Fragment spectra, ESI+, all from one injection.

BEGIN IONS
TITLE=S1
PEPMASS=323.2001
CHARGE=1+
323.201 100 precursor
305.185 19
213.127 32 C15H17O+
209.133 21 C16H17+
195.117 19 C15H15+
181.101 22 C14H13+
175.112 19 C12H15O+
173.096 22 C12H13O+
171.117 21 C13H15+
169.101 23 C13H13+
167.085 23 C13H11+
159.117 19 C12H15+
157.101 32 C12H13+
155.086 21 C12H11+
147.117 23 C11H15+
145.101 32 C11H13+
143.086 34 C11H11+
135.081 18 C9H11O+
133.101 26 C10H13+
133.065 20 C9H9O+
131.086 36 C10H11+
129.070 32 C10H9+
121.101 19 C9H13+
121.065 19 C8H9O+
119.086 32 C9H11+
117.070 35 C9H9+
109.102 23 C8H13+
109.065 21 C7H9O+
107.086 28 C8H11+
105.070 43 C8H9+
95.086 32 C7H11+
95.050 24 C6H7O+
93.070 37 C7H9+
91.055 42 C7H7+
81.070 31 C6H9+
79.055 34 C6H7+
END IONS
The ion is C22H27O2+. Observed at 10.2 min.

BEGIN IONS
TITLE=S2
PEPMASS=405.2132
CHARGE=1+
405.213 100 precursor
369.205 4
173.132 4 C13H17+
171.117 6 C13H15+
169.101 3 C13H13+
161.096 4 C11H13O+
159.117 7 C12H15+
157.101 6 C12H13+
149.096 4 C10H13O+
147.117 7 C11H15+
147.080 4 C10H11O+
145.101 10 C11H13+
143.086 8 C11H11+
137.096 4 C9H13O+
135.117 3 C10H15+
135.080 4 C9H11O+
133.101 14 C10H13+
131.086 23 C10H11+
129.070 9 C10H9+
123.081 5 C8H11O+
121.101 9 C9H13+
121.065 4 C8H9O+
119.086 24 C9H11+
117.070 20 C9H9+
109.101 11 C8H13+
109.065 8 C7H9O+
107.086 21 C8H11+
107.050 4 C7H7O+
105.070 30 C8H9+
95.086 25 C7H11+
95.050 16 C6H7O+
93.070 44 C7H9+
91.055 61 C7H7+
83.086 3 C6H11+
81.070 36 C6H9+
79.055 57 C6H7+
END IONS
C19H33O9+ fits the precursor and fragments; [M+H]+ of C19H32O9. Structure not assigned. Observed at 10.2 min.

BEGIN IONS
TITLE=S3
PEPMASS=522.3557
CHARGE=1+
522.357 18 precursor
504.346 8 C26H51NO6P+ loss of H2O
184.073 100 C5H15NO4P+
125.000 8 C2H6O4P+
107.086 3
105.070 2
104.107 76 C5H14NO+
95.086 2
86.097 19 C5H12N+
81.070 3
END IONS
Fragments are those of a lysophosphatidylcholine. Mass fits LPC 18:1, C26H52NO7P, as [M+H]+. Observed at 10.3 min.

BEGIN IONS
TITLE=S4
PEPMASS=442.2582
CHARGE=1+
384.217 100 C23H30NO4+ loss of C3H6O
366.206 33 C23H28NO3+ loss of C3H8O2
308.201 13 C21H26NO+
291.174 21 C21H23O+
263.179 9 C20H23+
199.112 13 C14H15O+
187.112 10 C13H15O+
181.101 18 C14H13+
178.086 18 C10H12NO2+
175.112 11 C12H15O+
169.101 31 C13H13+
161.096 29 C11H13O+
159.117 9 C12H15+
159.081 12 C11H11O+
157.101 10 C12H13+
147.080 37 C10H11O+
145.101 9 C11H13+
143.086 11 C11H11+
141.070 13 C11H9+
135.081 69 C9H11O+
133.101 11 C10H13+
131.086 17 C10H11+
129.070 14 C10H9+
123.081 8 C8H11O+
121.065 12 C8H9O+
120.081 25 C8H10N+
119.086 16 C9H11+
117.070 16 C9H9+
109.065 9 C7H9O+
107.086 15 C8H11+
105.070 12 C8H9+
95.086 10 C7H11+
93.070 9 C7H9+
91.055 42 C7H7+
81.070 9 C6H9+
76.040 8 C2H6NO2+
END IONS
Tentative composition C26H36NO5+. Observed at 10.5 min.

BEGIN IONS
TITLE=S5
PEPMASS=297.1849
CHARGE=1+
297.185 96 precursor
279.232 33
279.174 50 C20H23O+ loss of H2O
251.179 26 C19H23+ loss of CH2O2
237.164 36 C18H21+ loss of C2H4O2
209.133 15 C16H17+ loss of C4H8O2
197.132 17 C15H17+
195.117 14 C15H15+
183.117 17 C14H15+
177.091 28 C11H13O2+
171.117 35 C13H15+
159.117 16 C12H15+
159.080 100 C11H11O+
157.101 21 C12H13+
149.096 16 C10H13O+
147.117 16 C11H15+
145.101 22 C11H13+
143.085 14 C11H11+
135.117 13 C10H15+
135.081 18 C9H11O+
133.101 57 C10H13+
131.086 40 C10H11+
123.117 16 C9H15+
121.101 27 C9H13+
121.065 15 C8H9O+
119.086 28 C9H11+
109.101 36 C8H13+
109.065 14 C7H9O+
107.086 28 C8H11+
105.070 27 C8H9+
95.086 53 C7H11+
95.050 19 C6H7O+
93.070 23 C7H9+
91.055 20 C7H7+
81.070 55 C6H9+
79.055 23 C6H7+
END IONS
The ion is C20H25O2+. Observed at 10.7 min.

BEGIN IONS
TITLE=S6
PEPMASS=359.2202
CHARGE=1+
359.219 100 precursor
341.210 8 C20H30NaO3+ loss of H2O
303.231 5
299.200 22 C20H27O2+ loss of H5NaO2
173.133 6 C13H17+
167.070 5 C9H11O3+
163.112 8 C11H15O+
161.096 6 C11H13O+
159.117 6 C12H15+
157.101 5 C12H13+
149.096 7 C10H13O+
147.117 7 C11H15+
147.081 6 C10H11O+
145.101 8 C11H13+
143.085 6 C11H11+
137.096 8 C9H13O+
135.081 8 C9H11O+
133.101 10 C10H13+
131.086 9 C10H11+
129.070 5 C10H9+
123.081 8 C8H11O+
121.101 11 C9H13+
121.065 6 C8H9O+
119.086 11 C9H11+
117.070 8 C9H9+
109.101 11 C8H13+
109.065 15 C7H9O+
107.086 15 C8H11+
107.050 6 C7H7O+
105.070 10 C8H9+
95.086 15 C7H11+
95.050 5 C6H7O+
93.070 11 C7H9+
91.055 10 C7H7+
81.071 12 C6H9+
79.055 9 C6H7+
END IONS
The ion is C20H32NaO4+. Another ion of the same compound would help confirm this. Observed at 10.7 min.

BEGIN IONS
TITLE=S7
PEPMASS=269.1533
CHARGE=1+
269.154 100 precursor
251.144 4 C18H19O+ loss of H2O
228.232 20
227.143 5 C16H19O+ loss of C2H2O
213.128 7 C15H17O+ loss of C3H4O
209.133 4 C16H17+ loss of C2H4O2
185.133 4 C14H17+ loss of C4H4O2
171.117 3 C13H15+ loss of C5H6O2
163.075 45 C10H11O2+
157.101 3 C12H13+
149.096 3 C10H13O+
149.060 8 C9H9O2+
147.081 3 C10H11O+
145.101 3 C11H13+
135.117 3 C10H15+
135.080 5 C9H11O+
133.101 13 C10H13+
133.065 19 C9H9O+
131.086 3 C10H11+
129.070 4 C10H9+
123.117 3 C9H15+
123.081 3 C8H11O+
121.101 3 C9H13+
121.065 5 C8H9O+
119.086 6 C9H11+
117.070 4 C9H9+
109.101 3 C8H13+
109.065 5 C7H9O+
107.086 6 C8H11+
105.070 8 C8H9+
95.086 5 C7H11+
95.050 4 C6H7O+
93.070 6 C7H9+
91.055 7 C7H7+
81.070 7 C6H9+
79.055 5 C6H7+
END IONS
The ion is C18H21O2+. Observed at 10.7 min.

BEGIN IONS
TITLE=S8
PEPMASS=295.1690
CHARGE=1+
295.170 100 precursor
277.159 14 C20H21O+ loss of H2O
262.135 10 C19H18O+•
249.164 21 C19H21+ loss of CH2O2
239.107 12 C16H15O2+ loss of C4H8
235.148 35 C18H19+ loss of C2H4O2
234.140 16 C18H18+•
221.133 11 C17H17+ loss of C3H6O2
220.125 11 C17H16+•
209.133 12 C16H17+ loss of C4H6O2
207.117 17 C16H15+ loss of C4H8O2
195.117 19 C15H15+
193.102 13 C15H13+
181.101 10 C14H13+
175.076 12 C11H11O2+
159.117 12 C12H15+
157.101 13 C12H13+
151.112 47 C10H15O+
149.096 88 C10H13O+
147.117 11 C11H15+
145.101 12 C11H13+
143.086 10 C11H11+
133.101 23 C10H13+
121.101 24 C9H13+
119.086 19 C9H11+
109.102 16 C8H13+
109.065 16 C7H9O+
107.086 17 C8H11+
105.070 15 C8H9+
95.086 16 C7H11+
95.050 10 C6H7O+
93.070 20 C7H9+
91.055 15 C7H7+
83.086 9 C6H11+
81.070 21 C6H9+
79.055 18 C6H7+
END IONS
The ion is C20H23O2+. Observed at 10.8 min.

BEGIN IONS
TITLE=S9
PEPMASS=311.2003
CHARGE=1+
311.201 96 precursor
269.189 8 C19H25O+ loss of C2H2O
255.138 8 C17H19O2+ loss of C4H8
216.115 6
215.107 100 C14H15O2+ loss of C7H12
213.128 7 C15H17O+ loss of C6H10O
203.107 8 C13H15O2+
199.112 8 C14H15O+
187.112 9 C13H15O+
185.097 6 C13H13O+
173.132 10 C13H17+
173.096 82 C12H13O+
169.101 11 C13H13+
159.081 19 C11H11O+
155.085 40 C12H11+
149.097 6 C10H13O+
147.081 7 C10H11O+
145.101 14 C11H13+
145.065 8 C10H9O+
143.086 6 C11H11+
135.081 9 C9H11O+
133.101 9 C10H13+
131.086 8 C10H11+
123.081 8 C8H11O+
121.101 9 C9H13+
119.086 8 C9H11+
117.070 7 C9H9+
109.102 10 C8H13+
109.065 39 C7H9O+
107.086 9 C8H11+
105.070 8 C8H9+
95.086 11 C7H11+
95.050 7 C6H7O+
93.070 10 C7H9+
91.055 7 C7H7+
81.071 10 C6H9+
END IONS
The ion is C21H27O2+. Observed at 10.9 min.

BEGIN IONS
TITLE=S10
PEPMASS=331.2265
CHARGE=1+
331.226 65 precursor
313.216 7 C21H29O2+ loss of H2O
299.202 9 C20H27O2+ loss of CH4O
271.206 8 C19H27O+ loss of C2H4O2
191.143 86 C13H19O+
175.112 5 C12H15O+
171.117 8 C13H15+
163.111 10 C11H15O+
159.117 6 C12H15+
157.102 6 C12H13+
149.097 9 C10H13O+
147.117 8 C11H15+
145.101 9 C11H13+
143.086 7 C11H11+
139.075 100 C8H11O2+
137.096 8 C9H13O+
135.081 20 C9H11O+
133.101 9 C10H13+
131.086 11 C10H11+
129.055 8 C6H9O3+
123.081 12 C8H11O+
121.102 12 C9H13+
119.086 11 C9H11+
117.070 6 C9H9+
111.081 31 C7H11O+
109.101 11 C8H13+
109.065 9 C7H9O+
107.086 10 C8H11+
107.050 8 C7H7O+
105.070 11 C8H9+
101.060 11 C5H9O2+
95.086 12 C7H11+
93.070 10 C7H9+
91.055 8 C7H7+
81.071 18 C6H9+
79.055 16 C6H7+
END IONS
The ion is C21H31O3+. Observed at 10.9 min.

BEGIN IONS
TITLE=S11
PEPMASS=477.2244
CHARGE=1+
477.224 100 precursor
389.172 6 C23H26NaO4+ loss of C4H8O2
365.170 1
285.204 2
279.063 40 C15H12NaO4+
189.127 1
171.005 4
165.128 1
163.112 1
151.075 1
149.096 1
147.081 1
145.101 1
137.096 1
135.117 1
135.080 1
133.101 1
131.086 1
131.047 1
123.081 1
121.102 2
119.086 1
111.117 14 C8H15+
109.102 2
109.065 2 C7H9O+
107.086 1
105.070 1
95.086 2 C7H11+
95.050 1
93.070 1
91.055 3 C7H7+
83.086 1
81.070 1
79.055 1
END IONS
Likely formula C27H34O6 ([M+Na]+, ion C27H34NaO6+). Class: Benzene and substituted derivatives. Observed at 10.9 min.
Structure candidates for C27H34O6 [M+Na]+, most likely first: 55% CC(C)C(=O)OCC(C)(C)C(OC(=O)c1ccccc1C(=O)OCc1ccccc1)C(C)C; 8% CCCC(=O)OCC(C)(C)C(OC(=O)c1ccccc1C(=O)OCc1ccccc1)C(C)C; 3% CC(C)C(=O)OC(C(C)C)C(C)(C)COC(=O)c1ccccc1C(=O)OCc1ccccc1 (in silico); 34% something else

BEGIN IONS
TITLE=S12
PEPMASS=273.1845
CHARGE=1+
273.185 100 precursor
255.174 9 C18H23O+ loss of H2O
217.159 19 C15H21O+ loss of C3H4O
217.123 6 C14H17O2+ loss of C4H8
213.164 11 C16H21+ loss of C2H4O2
175.148 10 C13H19+ loss of C5H6O2
173.133 9 C13H17+
171.117 9 C13H15+
161.097 6 C11H13O+
159.117 8 C12H15+
157.102 12 C12H13+
151.076 9 C9H11O2+
149.060 6 C9H9O2+
147.117 6 C11H15+
145.102 10 C11H13+
143.086 9 C11H11+
135.117 12 C10H15+
135.081 11 C9H11O+
133.102 15 C10H13+
131.086 9 C10H11+
129.070 7 C10H9+
125.059 11 C7H9O2+
121.102 10 C9H13+
119.086 19 C9H11+
117.070 7 C9H9+
111.081 6 C7H11O+
109.065 20 C7H9O+
107.086 9 C8H11+
105.070 22 C8H9+
95.086 12 C7H11+
95.050 6 C6H7O+
93.071 9 C7H9+
91.055 9 C7H7+
85.029 13 C4H5O2+
81.071 9 C6H9+
79.055 7 C6H7+
END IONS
The ion is C18H25O2+. Observed at 10.9 min.

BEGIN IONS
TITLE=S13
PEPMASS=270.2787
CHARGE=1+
270.279 100 precursor
229.120 3
158.154 30 C9H20NO+
147.067 4
114.994 1
86.038 1
END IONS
The ion is C17H36NO+. Observed at 11.1 min.
Structure candidates for C17H35NO [M+H]+, most likely first: 21% N-octylnonanamide, CCCCCCCCNC(=O)CCCCCCCC; 79% something else

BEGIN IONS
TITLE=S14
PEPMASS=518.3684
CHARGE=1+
381.300 50 C23H41O4+
265.252 7 C18H33O+
159.065 100 C7H11O4+
135.117 3
132.102 3
121.101 3
117.055 3
109.101 3
104.107 18
97.102 4
95.086 7 C7H11+
83.086 3
81.070 4
END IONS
Likely formula C27H48O8 ([M+NH4]+, ion C27H52NO8+). Observed at 11.3 min.
Structure candidates for C27H48O8 [M+NH4]+, most likely first: 45% 2,3-diacetyloxypropyl 12-acetyloxyoctadecanoate, CCCCCCC(CCCCCCCCCCC(=O)OCC(COC(C)=O)OC(C)=O)OC(C)=O; 7% 1,3-diacetyloxypropan-2-yl 12-acetyloxyoctadecanoate, CCCCCCC(CCCCCCCCCCC(=O)OC(COC(C)=O)COC(C)=O)OC(C)=O; 6% CCCCCCCC(CCCCCCCCCC(=O)OCC(COC(C)=O)OC(C)=O)OC(C)=O; 4% 2,3-diacetyloxypropyl 9-acetyloxyoctadecanoate, CCCCCCCCCC(CCCCCCCC(=O)OCC(COC(C)=O)OC(C)=O)OC(C)=O; 3% 1,3-diacetyloxypropan-2-yl 10-acetyloxyoctadecanoate, CCCCCCCCC(CCCCCCCCC(=O)OC(COC(C)=O)COC(C)=O)OC(C)=O; 35% something else

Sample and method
Source given for the study: environmental samples
Acquired on: Q Exactive
Method: positive mode
Extract: PPL solid-phase extraction
Material: seawater dissolved organic matter
Study: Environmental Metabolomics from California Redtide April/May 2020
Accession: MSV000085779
